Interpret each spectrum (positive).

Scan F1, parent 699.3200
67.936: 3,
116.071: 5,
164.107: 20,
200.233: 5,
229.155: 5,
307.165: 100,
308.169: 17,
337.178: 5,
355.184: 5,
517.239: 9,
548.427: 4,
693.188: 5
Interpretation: Not annotated. Eluted at 1.1 min.

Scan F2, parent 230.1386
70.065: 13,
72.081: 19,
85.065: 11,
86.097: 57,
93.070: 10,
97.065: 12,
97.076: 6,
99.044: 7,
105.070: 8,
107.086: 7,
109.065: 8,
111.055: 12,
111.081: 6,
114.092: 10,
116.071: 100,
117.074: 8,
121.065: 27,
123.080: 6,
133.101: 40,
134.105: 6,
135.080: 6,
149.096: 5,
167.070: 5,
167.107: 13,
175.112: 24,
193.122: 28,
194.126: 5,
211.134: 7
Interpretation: Ion formula C11H20NO4+; adduct and structure open. Confidence 1.00. Eluted at 1.1 min.
Annotated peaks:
85.065: C5H9O+
93.070: C7H9+
97.065: C6H9O+
99.044: C5H7O2+
105.070: C8H9+
107.086: C8H11+
109.065: C7H9O+
111.081: C7H11O+
121.065: C8H9O+
123.080: C8H11O+
133.101: C10H13+
135.080: C9H11O+
149.096: C10H13O+
167.070: C9H11O3+
167.107: C10H15O2+

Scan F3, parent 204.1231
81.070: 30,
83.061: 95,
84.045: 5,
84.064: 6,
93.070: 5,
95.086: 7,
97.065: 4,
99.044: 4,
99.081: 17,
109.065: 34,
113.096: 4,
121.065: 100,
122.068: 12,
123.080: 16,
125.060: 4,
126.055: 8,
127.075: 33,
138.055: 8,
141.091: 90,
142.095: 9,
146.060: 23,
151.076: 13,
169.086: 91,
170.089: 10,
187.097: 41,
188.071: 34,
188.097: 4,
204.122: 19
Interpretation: Likely formula C9H14O4 ([M+NH4]+, ion C9H18NO4+). Confidence 0.94. Eluted at 0.9 min.
Annotated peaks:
81.070: C6H9+
93.070: C7H9+
95.086: C7H11+
97.065: C6H9O+
99.044: C5H7O2+
99.081: C6H11O+
109.065: C7H9O+
113.096: C7H13O+
121.065: C8H9O+
123.080: C8H11O+
127.075: C7H11O2+
141.091: C8H13O2+
151.076: C9H11O2+
169.086: C9H13O3+
187.097: C9H15O4+
204.122: precursor

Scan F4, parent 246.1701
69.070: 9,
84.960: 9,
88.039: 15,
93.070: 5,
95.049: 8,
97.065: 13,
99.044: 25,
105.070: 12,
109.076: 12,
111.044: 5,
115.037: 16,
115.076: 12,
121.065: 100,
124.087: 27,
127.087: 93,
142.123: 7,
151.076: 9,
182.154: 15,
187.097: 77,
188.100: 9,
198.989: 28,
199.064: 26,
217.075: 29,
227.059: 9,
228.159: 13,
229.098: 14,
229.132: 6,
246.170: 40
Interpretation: Ion formula C12H24NO4+; adduct and structure open. Confidence 0.96. Eluted at 1.1 min.
Annotated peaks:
69.070: C5H9+
88.039: C3H6NO2+
93.070: C7H9+
95.049: C6H7O+
97.065: C6H9O+
99.044: C5H7O2+
105.070: C8H9+
111.044: C6H7O2+
115.076: C6H11O2+
121.065: C8H9O+
142.123: C8H16NO+
151.076: C9H11O2+
182.154: C11H20NO+
187.097: C9H15O4+
228.159: C12H22NO3+
246.170: precursor

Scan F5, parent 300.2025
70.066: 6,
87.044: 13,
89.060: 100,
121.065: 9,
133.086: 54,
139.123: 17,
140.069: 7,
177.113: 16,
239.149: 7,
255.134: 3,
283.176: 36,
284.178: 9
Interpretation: Hexaethylene glycol, OCCOCCOCCOCCOCCOCCO; C12H26O7, [M+NH4]+. No standard was run. Confidence 0.90. Eluted at 1.0 min.
Annotated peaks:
87.044: C4H7O2+
89.060: C4H9O2+ from *CCOCCO
121.065: C8H9O+
133.086: C6H13O3+ from *CCOCCOCCO
239.149: C10H23O6+ from *OCCOCCOCCOCCOCCO
283.176: C12H27O7+
Chance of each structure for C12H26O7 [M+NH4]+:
Hexaethylene glycol, OCCOCCOCCOCCOCCOCCO, p=0.90
none of these, p=0.10

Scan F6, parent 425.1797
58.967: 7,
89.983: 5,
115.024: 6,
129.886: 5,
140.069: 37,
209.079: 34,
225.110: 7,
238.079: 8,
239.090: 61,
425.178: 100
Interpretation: No confident match or formula. Eluted at 0.8 min.

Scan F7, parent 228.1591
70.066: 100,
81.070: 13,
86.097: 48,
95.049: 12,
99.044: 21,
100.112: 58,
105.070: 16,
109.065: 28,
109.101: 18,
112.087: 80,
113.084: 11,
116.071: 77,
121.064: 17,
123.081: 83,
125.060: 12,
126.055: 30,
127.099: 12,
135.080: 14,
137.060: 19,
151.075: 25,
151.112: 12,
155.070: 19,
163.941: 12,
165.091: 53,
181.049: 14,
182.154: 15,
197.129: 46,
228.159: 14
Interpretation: Ion formula C12H22NO3+; adduct and structure open. Confidence 1.00. Eluted at 1.3 min.
Annotated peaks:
81.070: C6H9+
95.049: C6H7O+
99.044: C5H7O2+
105.070: C8H9+
109.065: C7H9O+
109.101: C8H13+
121.064: C8H9O+
123.081: C8H11O+
125.060: C7H9O2+
135.080: C9H11O+
151.075: C9H11O2+
151.112: C10H15O+
155.070: C8H11O3+
165.091: C10H13O2+
182.154: C11H20NO+
228.159: precursor

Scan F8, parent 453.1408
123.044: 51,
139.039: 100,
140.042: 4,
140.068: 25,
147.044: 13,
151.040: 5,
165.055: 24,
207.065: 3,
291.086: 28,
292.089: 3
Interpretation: Likely formula C21H24O11 ([M+H]+, ion C21H25O11+). Likely class: Flavonoids. Confidence 0.98. Eluted at 0.9 min.
Annotated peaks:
123.044: C7H7O2+
139.039: C7H7O3+
147.044: C9H7O2+
151.040: C8H7O3+
165.055: C9H9O3+
291.086: C15H15O6+
Chance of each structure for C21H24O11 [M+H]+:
Catechin 7-O-glucopyranoside, OCC1OC(Oc2cc(O)c3c(c2)OC(c2ccc(O)c(O)c2)C(O)C3)C(O)C(O)C1O, p=0.50
Catechin-5-O-glucoside, OCC1OC(Oc2cc(O)cc3c2CC(O)C(c2ccc(O)c(O)c2)O3)C(O)C(O)C1O, p=0.17
Catechin 4'-O-glucopyranoside, OCC1OC(Oc2ccc(C3Oc4cc(O)cc(O)c4CC3O)cc2O)C(O)C(O)C1O, p=0.07
Catechin 3'-glucoside, OCC1OC(Oc2cc(C3Oc4cc(O)cc(O)c4CC3O)ccc2O)C(O)C(O)C1O, p=0.05
none of these, p=0.21

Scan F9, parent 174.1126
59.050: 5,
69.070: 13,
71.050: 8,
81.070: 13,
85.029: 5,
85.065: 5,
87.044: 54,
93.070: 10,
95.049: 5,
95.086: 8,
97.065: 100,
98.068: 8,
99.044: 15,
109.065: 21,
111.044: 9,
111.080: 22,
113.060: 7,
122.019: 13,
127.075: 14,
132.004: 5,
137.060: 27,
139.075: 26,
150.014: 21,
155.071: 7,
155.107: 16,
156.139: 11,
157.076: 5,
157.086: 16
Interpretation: Likely formula C8H12O3 ([M+NH4]+, ion C8H16NO3+). Confidence 0.96. Eluted at 1.2 min.
Annotated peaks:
59.050: C3H7O+
69.070: C5H9+
71.050: C4H7O+
81.070: C6H9+
85.029: C4H5O2+
85.065: C5H9O+
87.044: C4H7O2+
93.070: C7H9+
95.049: C6H7O+
95.086: C7H11+
97.065: C6H9O+
99.044: C5H7O2+
109.065: C7H9O+
111.044: C6H7O2+
111.080: C7H11O+
113.060: C6H9O2+
127.075: C7H11O2+
139.075: C8H11O2+
157.086: C8H13O3+

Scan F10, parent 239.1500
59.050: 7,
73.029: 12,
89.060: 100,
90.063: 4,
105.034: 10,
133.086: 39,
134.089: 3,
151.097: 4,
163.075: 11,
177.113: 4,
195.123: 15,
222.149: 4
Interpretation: Ion formula C10H23O6+; adduct and structure open. Possibly formed in the source. Confidence 1.00. Eluted at 0.9 min.
Annotated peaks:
59.050: C3H7O+
73.029: C3H5O2+
89.060: C4H9O2+
105.034: C7H5O+
133.086: C6H13O3+
151.097: C6H15O4+
177.113: C8H17O4+
195.123: C8H19O5+

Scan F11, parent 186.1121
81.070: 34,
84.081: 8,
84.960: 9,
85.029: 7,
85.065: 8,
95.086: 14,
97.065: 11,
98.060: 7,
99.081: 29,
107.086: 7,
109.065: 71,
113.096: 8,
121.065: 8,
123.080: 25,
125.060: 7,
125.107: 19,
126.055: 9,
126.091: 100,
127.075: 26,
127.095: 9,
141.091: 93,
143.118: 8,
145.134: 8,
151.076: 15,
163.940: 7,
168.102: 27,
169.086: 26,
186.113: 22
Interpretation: Ion formula C9H16NO3+; adduct and structure open. Confidence 0.98. Eluted at 0.8 min.
Annotated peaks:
81.070: C6H9+
84.081: C5H10N+
85.029: C4H5O2+
85.065: C5H9O+
95.086: C7H11+
97.065: C6H9O+
98.060: C5H8NO+
99.081: C6H11O+
107.086: C8H11+
109.065: C7H9O+
113.096: C7H13O+
121.065: C8H9O+
123.080: C8H11O+
125.060: C7H9O2+
126.055: C6H8NO2+
126.091: C7H12NO+
127.075: C7H11O2+
141.091: C8H13O2+
151.076: C9H11O2+
168.102: C9H14NO2+
169.086: C9H13O3+
186.113: precursor

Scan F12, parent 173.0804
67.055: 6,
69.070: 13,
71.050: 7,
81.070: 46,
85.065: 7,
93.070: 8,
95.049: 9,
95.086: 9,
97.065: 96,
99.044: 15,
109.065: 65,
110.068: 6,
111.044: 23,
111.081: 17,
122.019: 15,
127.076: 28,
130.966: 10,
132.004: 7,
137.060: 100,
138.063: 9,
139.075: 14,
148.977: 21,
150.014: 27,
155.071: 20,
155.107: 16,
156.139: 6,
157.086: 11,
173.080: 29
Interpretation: Ion formula C8H13O4+; adduct and structure open. Confidence 0.99. Eluted at 1.2 min.
Annotated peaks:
67.055: C5H7+
69.070: C5H9+
71.050: C4H7O+
81.070: C6H9+
85.065: C5H9O+
93.070: C7H9+
95.049: C6H7O+
95.086: C7H11+
97.065: C6H9O+
99.044: C5H7O2+
109.065: C7H9O+
111.044: C6H7O2+
111.081: C7H11O+
127.076: C7H11O2+
137.060: C8H9O2+
155.071: C8H11O3+
173.080: precursor

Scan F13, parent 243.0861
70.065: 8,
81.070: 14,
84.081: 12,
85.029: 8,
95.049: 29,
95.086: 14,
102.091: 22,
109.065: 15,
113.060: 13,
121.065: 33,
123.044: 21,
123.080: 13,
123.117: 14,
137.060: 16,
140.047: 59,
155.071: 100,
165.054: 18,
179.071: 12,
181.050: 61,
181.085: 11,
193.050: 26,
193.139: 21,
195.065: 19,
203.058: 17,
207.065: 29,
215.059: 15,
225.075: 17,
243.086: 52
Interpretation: Best formula C11H14O6 as [M+H]+; not identified further. Eluted at 1.1 min.
Annotated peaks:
81.070: C6H9+
85.029: C4H5O2+
95.049: C6H7O+
95.086: C7H11+
109.065: C7H9O+
113.060: C6H9O2+
121.065: C8H9O+
123.044: C7H7O2+
123.080: C8H11O+
137.060: C8H9O2+
140.047: C7H8O3+•
155.071: C8H11O3+
165.054: C9H9O3+
179.071: C10H11O3+
181.050: C9H9O4+
181.085: C10H13O3+
193.050: C10H9O4+
195.065: C10H11O4+
207.065: C11H11O4+
225.075: C11H13O5+
243.086: precursor

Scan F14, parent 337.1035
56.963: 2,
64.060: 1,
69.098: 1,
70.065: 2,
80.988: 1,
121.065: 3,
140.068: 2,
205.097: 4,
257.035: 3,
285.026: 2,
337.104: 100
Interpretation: Unknown. Eluted at 0.9 min.

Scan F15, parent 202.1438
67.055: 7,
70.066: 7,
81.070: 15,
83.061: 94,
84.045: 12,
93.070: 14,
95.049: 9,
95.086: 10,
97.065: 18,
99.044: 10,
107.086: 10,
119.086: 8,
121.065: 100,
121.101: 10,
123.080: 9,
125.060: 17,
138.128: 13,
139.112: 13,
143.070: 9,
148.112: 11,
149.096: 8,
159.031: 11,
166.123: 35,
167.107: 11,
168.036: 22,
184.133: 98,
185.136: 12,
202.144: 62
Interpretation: Ion formula C10H20NO3+; adduct and structure open. Confidence 0.99. Eluted at 1.2 min.
Annotated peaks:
67.055: C5H7+
70.066: C4H8N+
81.070: C6H9+
84.045: C4H6NO+
93.070: C7H9+
95.049: C6H7O+
95.086: C7H11+
97.065: C6H9O+
99.044: C5H7O2+
107.086: C8H11+
119.086: C9H11+
121.065: C8H9O+
121.101: C9H13+
123.080: C8H11O+
125.060: C7H9O2+
138.128: C9H16N+
139.112: C9H15O+
143.070: C7H11O3+
148.112: C10H14N+
149.096: C10H13O+
166.123: C10H16NO+
167.107: C10H15O2+
184.133: C10H18NO2+
202.144: precursor

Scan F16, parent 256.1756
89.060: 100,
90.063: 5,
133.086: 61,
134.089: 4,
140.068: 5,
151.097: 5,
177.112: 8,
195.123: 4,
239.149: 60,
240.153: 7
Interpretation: pentaethylene glycol, OCCOCCOCCOCCOCCO; C10H22O6, [M+NH4]+. No standard was run. Likely class: Organooxygen compounds. Confidence 0.91. Eluted at 1.1 min.
Annotated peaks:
89.060: C4H9O2+ from *CCOCCO
133.086: C6H13O3+ from *CCOCCOCCO
151.097: C6H15O4+ from *OCCOCCOCCO
177.112: C8H17O4+ from *CCOCCOCCOCCO
239.149: C10H23O6+
Chance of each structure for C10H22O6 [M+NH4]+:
pentaethylene glycol, OCCOCCOCCOCCOCCO, p=0.91
none of these, p=0.09

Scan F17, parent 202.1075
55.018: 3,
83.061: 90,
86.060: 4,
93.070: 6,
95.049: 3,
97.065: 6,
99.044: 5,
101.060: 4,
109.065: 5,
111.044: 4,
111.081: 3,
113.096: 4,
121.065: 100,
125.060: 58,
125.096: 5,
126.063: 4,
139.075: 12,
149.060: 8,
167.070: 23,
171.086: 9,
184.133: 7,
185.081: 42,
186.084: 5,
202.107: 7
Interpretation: Likely formula C9H12O4 ([M+NH4]+, ion C9H16NO4+). Confidence 0.91. Eluted at 0.9 min.
Annotated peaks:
93.070: C7H9+
97.065: C6H9O+
99.044: C5H7O2+
101.060: C5H9O2+
109.065: C7H9O+
111.044: C6H7O2+
121.065: C8H9O+
125.060: C7H9O2+
125.096: C8H13O+
139.075: C8H11O2+
149.060: C9H9O2+
167.070: C9H11O3+
185.081: C9H13O4+
202.107: precursor

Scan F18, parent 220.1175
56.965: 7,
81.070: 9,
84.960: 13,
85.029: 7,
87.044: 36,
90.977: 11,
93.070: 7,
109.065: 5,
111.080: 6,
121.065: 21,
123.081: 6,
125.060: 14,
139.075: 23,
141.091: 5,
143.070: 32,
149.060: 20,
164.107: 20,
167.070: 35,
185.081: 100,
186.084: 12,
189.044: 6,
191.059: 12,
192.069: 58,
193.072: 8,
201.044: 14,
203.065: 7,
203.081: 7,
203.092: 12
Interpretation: Likely formula C9H14O5 ([M+NH4]+, ion C9H18NO5+). Confidence 0.94. Eluted at 0.8 min.
Annotated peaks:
81.070: C6H9+
85.029: C4H5O2+
87.044: C4H7O2+
93.070: C7H9+
109.065: C7H9O+
111.080: C7H11O+
121.065: C8H9O+
123.081: C8H11O+
125.060: C7H9O2+
139.075: C8H11O2+
141.091: C8H13O2+
143.070: C7H11O3+
149.060: C9H9O2+
167.070: C9H11O3+
185.081: C9H13O4+
203.092: C9H15O5+
Chance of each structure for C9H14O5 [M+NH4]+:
3-hydroxy-4-(6-oxooxan-2-yl)butanoic acid, O=C(O)CC(O)CC1CCCC(=O)O1, p=0.04
4-oxononanedioic acid, O=C(O)CCCCC(=O)CCC(=O)O, p=0.04
O=C(O)CCC1CCC(CC(=O)O)O1 (in silico), p=0.03
none of these, p=0.89

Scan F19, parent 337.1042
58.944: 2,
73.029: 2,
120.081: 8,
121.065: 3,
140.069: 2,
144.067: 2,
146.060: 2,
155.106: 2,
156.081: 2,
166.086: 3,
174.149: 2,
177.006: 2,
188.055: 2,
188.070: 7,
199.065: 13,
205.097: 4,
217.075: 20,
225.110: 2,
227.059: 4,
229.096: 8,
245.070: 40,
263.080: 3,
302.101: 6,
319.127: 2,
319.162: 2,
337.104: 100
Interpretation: Unknown. Eluted at 1.0 min.

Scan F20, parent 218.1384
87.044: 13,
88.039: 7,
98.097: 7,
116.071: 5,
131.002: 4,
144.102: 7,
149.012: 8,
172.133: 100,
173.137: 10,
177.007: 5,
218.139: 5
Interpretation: Ion formula C10H20NO4+; adduct and structure open. Likely class: Carboxylic acids and derivatives. Confidence 1.00. Eluted at 1.0 min.
Annotated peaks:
87.044: C4H7O2+
88.039: C3H6NO2+
98.097: C6H12N+
116.071: C5H10NO2+
144.102: C7H14NO2+
172.133: C9H18NO2+
218.139: precursor

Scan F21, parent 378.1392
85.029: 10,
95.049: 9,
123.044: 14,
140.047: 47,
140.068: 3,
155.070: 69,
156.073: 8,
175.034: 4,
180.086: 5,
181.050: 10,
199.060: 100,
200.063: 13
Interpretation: [M+NH4]+ of C15H20O10: Glucosyringic acid, COc1cc(C(=O)O)cc(OC)c1OC1OC(CO)C(O)C(O)C1O, or an isomer much like it. Likely class: Tannins. Confidence 0.93. Eluted at 1.0 min.
Annotated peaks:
85.029: C4H5O2+
95.049: C6H7O+
123.044: C7H7O2+
140.047: C7H8O3+•
155.070: C8H11O3+
180.086: C6H14NO5+
181.050: C9H9O4+
199.060: C9H11O5+
Chance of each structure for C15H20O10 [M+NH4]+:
Glucosyringic acid, COc1cc(C(=O)O)cc(OC)c1OC1OC(CO)C(O)C(O)C1O, p=0.40
Benzoic acid + 1O, 2MeO, O-Hex, COc1cc(C(=O)OC2OC(CO)C(O)C(O)C2O)cc(OC)c1O, p=0.12
none of these, p=0.48

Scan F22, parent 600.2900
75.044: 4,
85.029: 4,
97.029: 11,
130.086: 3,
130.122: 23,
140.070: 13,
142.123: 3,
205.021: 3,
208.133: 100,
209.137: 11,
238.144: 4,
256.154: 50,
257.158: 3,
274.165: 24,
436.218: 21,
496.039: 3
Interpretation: No confident match or formula. Eluted at 1.0 min.

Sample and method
Sample origin: Homo sapiens
MS platform: Q Exactive
Study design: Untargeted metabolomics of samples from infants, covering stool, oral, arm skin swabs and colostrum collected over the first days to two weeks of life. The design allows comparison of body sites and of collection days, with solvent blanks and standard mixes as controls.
This injection: material: feces; extract: ethanol-water (9:1); method: C18 reverse phase, positive ESI, Q Exactive; time: day 8
